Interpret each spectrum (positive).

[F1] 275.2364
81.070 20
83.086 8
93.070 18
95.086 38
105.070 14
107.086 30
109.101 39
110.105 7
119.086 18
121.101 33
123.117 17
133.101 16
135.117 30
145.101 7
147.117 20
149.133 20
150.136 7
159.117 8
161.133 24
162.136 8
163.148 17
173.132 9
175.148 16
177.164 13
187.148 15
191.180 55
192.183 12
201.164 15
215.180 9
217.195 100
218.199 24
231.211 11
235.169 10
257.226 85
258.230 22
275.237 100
Ion formula C19H31O+; adduct and structure open. RT = 7.5 min.
Fragment ions: 81.070: C6H9+ | 83.086: C6H11+ | 93.070: C7H9+ | 95.086: C7H11+ | 105.070: C8H9+ | 107.086: C8H11+ | 109.101: C8H13+ | 119.086: C9H11+ | 133.101: C10H13+ | 145.101: C11H13+ | 147.117: C11H15+ | 159.117: C12H15+ | 161.133: C12H17+ | 163.148: C12H19+ | 173.132: C13H17+ | 175.148: C13H19+ | 177.164: C13H21+ | 187.148: C14H19+ | 191.180: C14H23+ | 201.164: C15H21+ | 215.180: C16H23+ | 217.195: C16H25+ | 231.211: C17H27+ | 257.226: C19H29+ | 275.237: C19H31O+ (precursor)

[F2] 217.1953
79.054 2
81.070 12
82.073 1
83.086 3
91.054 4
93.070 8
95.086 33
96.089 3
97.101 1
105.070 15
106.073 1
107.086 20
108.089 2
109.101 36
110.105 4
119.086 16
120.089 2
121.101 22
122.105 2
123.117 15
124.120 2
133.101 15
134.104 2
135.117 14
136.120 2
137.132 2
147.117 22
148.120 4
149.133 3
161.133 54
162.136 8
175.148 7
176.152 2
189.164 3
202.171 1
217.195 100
Ion formula C16H25+; adduct and structure open. RT = 7.5 min.
Fragment ions: 79.054: C6H7+ | 81.070: C6H9+ | 83.086: C6H11+ | 91.054: C7H7+ | 93.070: C7H9+ | 95.086: C7H11+ | 105.070: C8H9+ | 107.086: C8H11+ | 109.101: C8H13+ | 119.086: C9H11+ | 133.101: C10H13+ | 147.117: C11H15+ | 161.133: C12H17+ | 175.148: C13H19+ | 189.164: C14H21+ | 217.195: C16H25+ (precursor)

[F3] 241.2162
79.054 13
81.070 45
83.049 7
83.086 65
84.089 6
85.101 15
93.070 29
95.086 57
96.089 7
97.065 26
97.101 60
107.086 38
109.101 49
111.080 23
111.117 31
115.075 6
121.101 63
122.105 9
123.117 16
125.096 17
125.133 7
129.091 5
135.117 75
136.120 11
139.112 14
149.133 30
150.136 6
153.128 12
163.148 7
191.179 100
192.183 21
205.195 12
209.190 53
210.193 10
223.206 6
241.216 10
Ion C15H29O2+, likely [M+H]+ of C15H28O2; structure open. Likely class: Fatty Acyls. RT = 7.6 min.
Fragment ions: 79.054: C6H7+ | 81.070: C6H9+ | 83.049: C5H7O+ | 83.086: C6H11+ | 85.101: C6H13+ | 93.070: C7H9+ | 95.086: C7H11+ | 97.065: C6H9O+ | 97.101: C7H13+ | 107.086: C8H11+ | 109.101: C8H13+ | 111.080: C7H11O+ | 111.117: C8H15+ | 115.075: C6H11O2+ | 125.096: C8H13O+ | 125.133: C9H17+ | 129.091: C7H13O2+ | 139.112: C9H15O+ | 153.128: C10H17O+ | 163.148: C12H19+ | 191.179: C14H23+ | 205.195: C15H25+ | 209.190: C14H25O+ | 223.206: C15H27O+ | 241.216: C15H29O2+ (precursor)

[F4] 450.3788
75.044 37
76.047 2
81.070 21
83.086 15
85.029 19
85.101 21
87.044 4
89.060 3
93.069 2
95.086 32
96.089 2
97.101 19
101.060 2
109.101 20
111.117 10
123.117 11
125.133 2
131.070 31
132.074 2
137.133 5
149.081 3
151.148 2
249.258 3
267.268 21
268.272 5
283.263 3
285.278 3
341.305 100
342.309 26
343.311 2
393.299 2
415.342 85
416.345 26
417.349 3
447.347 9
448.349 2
Ion C24H52NO6+, likely [M+NH4]+ of C24H48O6; structure open. Likely class: Glycerolipids. RT = 7.6 min.
Chance of each structure for C24H48O6 [M+NH4]+: 3-(2,3-Dihydroxypropoxy)-2-hydroxypropyl stearate, CCCCCCCCCCCCCCCCCC(=O)OCC(O)COCC(O)CO 0.49 | CCCCCCCCCCCCCCCCCC(=O)OC(CO)COCC(O)CO 0.09 | CC(C)CCCCCCCCCCCCCCC(=O)OCC(O)COCC(O)CO 0.07 | [2-(2,3-dihydroxypropoxy)-3-hydroxypropyl] octadecanoate, CCCCCCCCCCCCCCCCCC(=O)OCC(CO)OCC(O)CO 0.04 | not listed 0.31
Fragment ions: 75.044: C3H7O2+ | 81.070: C6H9+ | 83.086: C6H11+ | 85.029: C4H5O2+ | 85.101: C6H13+ | 95.086: C7H11+ | 97.101: C7H13+ | 109.101: C8H13+ | 111.117: C8H15+ | 131.070: C6H11O3+ | 137.133: C10H17+ | 341.305: C21H41O3+ | 415.342: C24H47O5+

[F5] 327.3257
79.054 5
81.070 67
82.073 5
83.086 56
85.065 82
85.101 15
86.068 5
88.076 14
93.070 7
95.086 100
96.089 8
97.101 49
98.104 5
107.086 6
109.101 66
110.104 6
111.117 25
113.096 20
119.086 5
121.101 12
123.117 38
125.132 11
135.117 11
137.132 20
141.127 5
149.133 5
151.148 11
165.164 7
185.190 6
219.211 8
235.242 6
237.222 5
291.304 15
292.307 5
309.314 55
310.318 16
Ion C21H43O2+, likely [M+H]+ of C21H42O2; structure open. RT = 7.8 min.
Fragment ions: 79.054: C6H7+ | 81.070: C6H9+ | 83.086: C6H11+ | 85.065: C5H9O+ | 85.101: C6H13+ | 93.070: C7H9+ | 95.086: C7H11+ | 97.101: C7H13+ | 107.086: C8H11+ | 109.101: C8H13+ | 111.117: C8H15+ | 113.096: C7H13O+ | 125.132: C9H17+ | 137.132: C10H17+ | 141.127: C9H17O+ | 151.148: C11H19+ | 165.164: C12H21+ | 185.190: C12H25O+ | 291.304: C21H39+ | 309.314: C21H41O+

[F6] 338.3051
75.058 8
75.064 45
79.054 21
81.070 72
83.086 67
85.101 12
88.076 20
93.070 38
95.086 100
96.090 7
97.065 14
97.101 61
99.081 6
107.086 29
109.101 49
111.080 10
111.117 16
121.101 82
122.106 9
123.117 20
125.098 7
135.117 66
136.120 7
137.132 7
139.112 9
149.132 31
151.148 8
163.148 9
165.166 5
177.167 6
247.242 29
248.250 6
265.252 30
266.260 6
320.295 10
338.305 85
Ion formula C21H40NO2+; adduct and structure open. RT = 7.5 min.
Fragment ions: 79.054: C6H7+ | 81.070: C6H9+ | 83.086: C6H11+ | 85.101: C6H13+ | 88.076: C4H10NO+ | 93.070: C7H9+ | 95.086: C7H11+ | 97.065: C6H9O+ | 97.101: C7H13+ | 99.081: C6H11O+ | 107.086: C8H11+ | 109.101: C8H13+ | 111.080: C7H11O+ | 111.117: C8H15+ | 137.132: C10H17+ | 139.112: C9H15O+ | 151.148: C11H19+ | 163.148: C12H19+ | 247.242: C18H31+ | 265.252: C18H33O+ | 320.295: C21H38NO+ | 338.305: C21H40NO2+ (precursor)

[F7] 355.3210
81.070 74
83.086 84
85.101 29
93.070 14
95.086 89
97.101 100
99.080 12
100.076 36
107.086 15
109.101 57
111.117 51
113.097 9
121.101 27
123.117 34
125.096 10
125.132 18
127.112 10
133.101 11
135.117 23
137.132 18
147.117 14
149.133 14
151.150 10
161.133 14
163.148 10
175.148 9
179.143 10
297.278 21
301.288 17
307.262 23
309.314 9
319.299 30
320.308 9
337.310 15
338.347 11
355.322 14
Ion formula C22H43O3+; adduct and structure open. RT = 7.8 min.
Fragment ions: 81.070: C6H9+ | 83.086: C6H11+ | 85.101: C6H13+ | 93.070: C7H9+ | 95.086: C7H11+ | 97.101: C7H13+ | 99.080: C6H11O+ | 107.086: C8H11+ | 109.101: C8H13+ | 111.117: C8H15+ | 125.096: C8H13O+ | 125.132: C9H17+ | 127.112: C8H15O+ | 133.101: C10H13+ | 137.132: C10H17+ | 147.117: C11H15+ | 161.133: C12H17+ | 163.148: C12H19+ | 175.148: C13H19+ | 179.143: C12H19O+ | 297.278: C19H37O2+ | 301.288: C22H37+ | 307.262: C20H35O2+ | 309.314: C21H41O+ | 319.299: C22H39O+ | 337.310: C22H41O2+ | 355.322: C22H43O3+ (precursor)

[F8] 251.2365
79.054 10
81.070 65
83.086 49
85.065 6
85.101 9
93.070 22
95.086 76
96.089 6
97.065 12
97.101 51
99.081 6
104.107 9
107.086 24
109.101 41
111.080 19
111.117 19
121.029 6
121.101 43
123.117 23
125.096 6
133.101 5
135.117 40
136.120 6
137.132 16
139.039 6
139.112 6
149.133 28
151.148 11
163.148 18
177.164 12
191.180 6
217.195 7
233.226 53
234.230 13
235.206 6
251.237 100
Ion formula C17H31O+; adduct and structure open. RT = 7.5 min.
Fragment ions: 79.054: C6H7+ | 81.070: C6H9+ | 83.086: C6H11+ | 85.065: C5H9O+ | 85.101: C6H13+ | 93.070: C7H9+ | 95.086: C7H11+ | 97.065: C6H9O+ | 97.101: C7H13+ | 99.081: C6H11O+ | 107.086: C8H11+ | 109.101: C8H13+ | 111.080: C7H11O+ | 111.117: C8H15+ | 125.096: C8H13O+ | 133.101: C10H13+ | 137.132: C10H17+ | 139.112: C9H15O+ | 151.148: C11H19+ | 163.148: C12H19+ | 177.164: C13H21+ | 191.180: C14H23+ | 217.195: C16H25+ | 233.226: C17H29+ | 235.206: C16H27O+ | 251.237: C17H31O+ (precursor)

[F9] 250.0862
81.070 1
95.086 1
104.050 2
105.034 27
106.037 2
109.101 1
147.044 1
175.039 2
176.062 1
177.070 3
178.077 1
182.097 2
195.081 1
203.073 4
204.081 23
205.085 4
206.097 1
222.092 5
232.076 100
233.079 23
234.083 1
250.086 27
Ion formula C16H12NO2+; adduct and structure open. RT = 7.3 min.
Fragment ions: 105.034: C7H5O+ | 204.081: C15H10N+ | 222.092: C15H12NO+ | 232.076: C16H10NO+ | 250.086: C16H12NO2+ (precursor)

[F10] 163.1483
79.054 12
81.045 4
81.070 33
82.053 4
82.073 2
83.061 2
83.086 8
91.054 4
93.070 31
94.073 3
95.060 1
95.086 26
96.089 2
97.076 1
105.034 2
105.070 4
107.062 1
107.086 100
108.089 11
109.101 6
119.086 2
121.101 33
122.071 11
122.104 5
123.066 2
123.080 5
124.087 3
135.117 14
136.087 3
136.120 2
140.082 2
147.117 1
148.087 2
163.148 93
Ion formula C12H19+; adduct and structure open. RT = 7.5 min.
Fragment ions: 79.054: C6H7+ | 81.070: C6H9+ | 83.086: C6H11+ | 91.054: C7H7+ | 93.070: C7H9+ | 95.086: C7H11+ | 107.086: C8H11+ | 109.101: C8H13+ | 163.148: C12H19+ (precursor)

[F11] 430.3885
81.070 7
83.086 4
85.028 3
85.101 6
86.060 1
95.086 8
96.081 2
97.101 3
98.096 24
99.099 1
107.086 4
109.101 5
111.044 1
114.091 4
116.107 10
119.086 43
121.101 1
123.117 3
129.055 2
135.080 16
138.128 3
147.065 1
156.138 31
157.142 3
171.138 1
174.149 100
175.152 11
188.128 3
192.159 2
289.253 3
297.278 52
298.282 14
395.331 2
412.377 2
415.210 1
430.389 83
Ion C25H52NO4+, likely [M+H]+ of C25H51NO4; structure open. Likely class: Fatty Acyls. RT = 7.5 min.
Chance of each structure for C25H51NO4 [M+H]+: CCCCCCCCCCCCCCCC(=O)OC(C)CN(CC(C)O)CC(C)O (in silico) 0.19 | not listed 0.81
Fragment ions: 81.070: C6H9+ | 85.101: C6H13+ | 95.086: C7H11+ | 98.096: C6H12N+ | 107.086: C8H11+ | 109.101: C8H13+ | 114.091: C6H12NO+ | 116.107: C6H14NO+ | 119.086: C9H11+ | 135.080: C9H11O+ | 156.138: C9H18NO+ | 174.149: C9H20NO2+ | 297.278: C19H37O2+ | 430.389: C25H52NO4+ (precursor)

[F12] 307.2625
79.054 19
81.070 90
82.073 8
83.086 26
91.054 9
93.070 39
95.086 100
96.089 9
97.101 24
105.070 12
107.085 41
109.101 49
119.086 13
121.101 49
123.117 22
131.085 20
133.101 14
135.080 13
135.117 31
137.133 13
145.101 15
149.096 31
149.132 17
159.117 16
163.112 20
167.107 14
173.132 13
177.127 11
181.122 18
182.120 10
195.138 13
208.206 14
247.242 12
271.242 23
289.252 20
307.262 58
Ion formula C20H35O2+; adduct and structure open. May be an in-source fragment of F7. RT = 7.7 min.
Fragment ions: 79.054: C6H7+ | 81.070: C6H9+ | 83.086: C6H11+ | 91.054: C7H7+ | 93.070: C7H9+ | 95.086: C7H11+ | 97.101: C7H13+ | 105.070: C8H9+ | 107.085: C8H11+ | 109.101: C8H13+ | 119.086: C9H11+ | 131.085: C10H11+ | 133.101: C10H13+ | 135.080: C9H11O+ | 137.133: C10H17+ | 145.101: C11H13+ | 149.096: C10H13O+ | 159.117: C12H15+ | 163.112: C11H15O+ | 167.107: C10H15O2+ | 177.127: C12H17O+ | 181.122: C11H17O2+ | 195.138: C12H19O2+ | 247.242: C18H31+ | 271.242: C20H31+ | 289.252: C20H33O+ | 307.262: C20H35O2+ (precursor)

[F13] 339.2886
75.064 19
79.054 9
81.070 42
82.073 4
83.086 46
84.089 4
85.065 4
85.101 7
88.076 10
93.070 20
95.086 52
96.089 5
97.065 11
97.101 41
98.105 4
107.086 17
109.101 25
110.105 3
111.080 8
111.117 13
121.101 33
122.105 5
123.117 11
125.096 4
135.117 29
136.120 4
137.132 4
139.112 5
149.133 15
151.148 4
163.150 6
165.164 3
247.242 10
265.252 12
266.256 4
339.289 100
Ion formula C21H39O3+; adduct and structure open. Likely class: Glycerolipids. Possibly formed in the source. RT = 7.4 min.
Fragment ions: 79.054: C6H7+ | 81.070: C6H9+ | 83.086: C6H11+ | 85.065: C5H9O+ | 85.101: C6H13+ | 93.070: C7H9+ | 95.086: C7H11+ | 97.065: C6H9O+ | 97.101: C7H13+ | 107.086: C8H11+ | 109.101: C8H13+ | 111.080: C7H11O+ | 111.117: C8H15+ | 125.096: C8H13O+ | 137.132: C10H17+ | 139.112: C9H15O+ | 151.148: C11H19+ | 165.164: C12H21+ | 247.242: C18H31+ | 265.252: C18H33O+ | 339.289: C21H39O3+ (precursor)

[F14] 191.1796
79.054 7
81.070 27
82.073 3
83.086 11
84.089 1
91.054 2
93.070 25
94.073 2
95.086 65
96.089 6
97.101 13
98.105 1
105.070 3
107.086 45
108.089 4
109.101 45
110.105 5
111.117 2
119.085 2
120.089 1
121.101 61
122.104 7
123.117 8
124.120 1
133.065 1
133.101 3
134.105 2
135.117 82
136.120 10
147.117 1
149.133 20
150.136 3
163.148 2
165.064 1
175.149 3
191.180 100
Ion formula C14H23+; adduct and structure open. RT = 7.5 min.
Fragment ions: 79.054: C6H7+ | 81.070: C6H9+ | 83.086: C6H11+ | 93.070: C7H9+ | 95.086: C7H11+ | 97.101: C7H13+ | 107.086: C8H11+ | 109.101: C8H13+ | 191.180: C14H23+ (precursor)

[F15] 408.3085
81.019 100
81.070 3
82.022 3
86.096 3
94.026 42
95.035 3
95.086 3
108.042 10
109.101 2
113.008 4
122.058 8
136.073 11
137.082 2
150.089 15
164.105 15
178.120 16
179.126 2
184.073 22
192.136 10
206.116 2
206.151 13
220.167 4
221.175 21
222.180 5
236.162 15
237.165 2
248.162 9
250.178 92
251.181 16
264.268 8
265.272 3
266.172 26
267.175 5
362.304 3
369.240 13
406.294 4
No annotation. RT = 7.7 min

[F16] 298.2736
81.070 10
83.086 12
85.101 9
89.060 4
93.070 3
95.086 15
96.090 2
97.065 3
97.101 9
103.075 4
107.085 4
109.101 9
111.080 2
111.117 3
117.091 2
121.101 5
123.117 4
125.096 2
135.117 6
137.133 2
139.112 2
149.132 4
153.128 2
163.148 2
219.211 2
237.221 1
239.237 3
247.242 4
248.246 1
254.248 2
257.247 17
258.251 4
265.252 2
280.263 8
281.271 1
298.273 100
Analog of Lactobacillic acid (CCCCCCC1CC1CCCCCCCCCC(=O)O); mass difference +0.9952, +N -CH. Ion C18H36NO2+, neutral C18H35NO2. The formula is firmer than the structure. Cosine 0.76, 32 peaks. RT = 7.7 min.
Fragment ions: 81.070: C6H9+ | 83.086: C6H11+ | 85.101: C6H13+ | 93.070: C7H9+ | 95.086: C7H11+ | 97.065: C6H9O+ | 97.101: C7H13+ | 107.085: C8H11+ | 109.101: C8H13+ | 111.080: C7H11O+ | 111.117: C8H15+ | 125.096: C8H13O+ | 137.133: C10H17+ | 139.112: C9H15O+ | 153.128: C10H17O+ | 163.148: C12H19+ | 219.211: C16H27+ | 280.263: C18H34NO+ | 298.273: C18H36NO2+ (precursor)

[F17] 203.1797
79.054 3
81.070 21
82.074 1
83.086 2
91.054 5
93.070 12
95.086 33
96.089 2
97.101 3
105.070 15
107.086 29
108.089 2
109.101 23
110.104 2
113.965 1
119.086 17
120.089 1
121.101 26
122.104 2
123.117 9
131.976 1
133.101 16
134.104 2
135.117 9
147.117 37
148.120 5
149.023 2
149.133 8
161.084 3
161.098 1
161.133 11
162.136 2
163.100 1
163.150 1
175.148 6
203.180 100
Ion formula C15H23+; adduct and structure open. RT = 7.5 min.
Fragment ions: 79.054: C6H7+ | 81.070: C6H9+ | 83.086: C6H11+ | 91.054: C7H7+ | 93.070: C7H9+ | 95.086: C7H11+ | 97.101: C7H13+ | 105.070: C8H9+ | 107.086: C8H11+ | 109.101: C8H13+ | 119.086: C9H11+ | 133.101: C10H13+ | 147.117: C11H15+ | 161.133: C12H17+ | 175.148: C13H19+ | 203.180: C15H23+ (precursor)

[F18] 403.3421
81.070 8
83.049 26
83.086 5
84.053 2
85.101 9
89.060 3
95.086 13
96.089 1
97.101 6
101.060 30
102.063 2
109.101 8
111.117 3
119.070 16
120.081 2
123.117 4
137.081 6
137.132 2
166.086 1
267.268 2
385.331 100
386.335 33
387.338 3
Ion C23H47O5+, likely [M+H]+ of C23H46O5; structure open. Likely class: Fatty Acyls. RT = 7.7 min.
Chance of each structure for C23H46O5 [M+H]+: [3-hydroxy-2,2-bis(hydroxymethyl)propyl] octadecanoate, CCCCCCCCCCCCCCCCCC(=O)OCC(CO)(CO)CO 0.30 | CC(CCC(C(=O)OCC(CO)(CO)CO)C(C)CC(C)(C)C)CC(C)(C)C 0.08 | not listed 0.62
Fragment ions: 81.070: C6H9+ | 83.049: C5H7O+ | 83.086: C6H11+ | 85.101: C6H13+ | 95.086: C7H11+ | 97.101: C7H13+ | 101.060: C5H9O2+ | 109.101: C8H13+ | 119.070: C5H11O3+ | 137.081: C5H13O4+ | 385.331: C23H45O4+

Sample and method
Listed for the study as a whole: Homo sapiens, Propionibacterium acnes
MS platform: Q Exactive
Preparation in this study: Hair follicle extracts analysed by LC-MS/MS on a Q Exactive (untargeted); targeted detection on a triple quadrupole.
Material: hair follicle extract
Dataset: hair follicles propimycin detection
MassIVE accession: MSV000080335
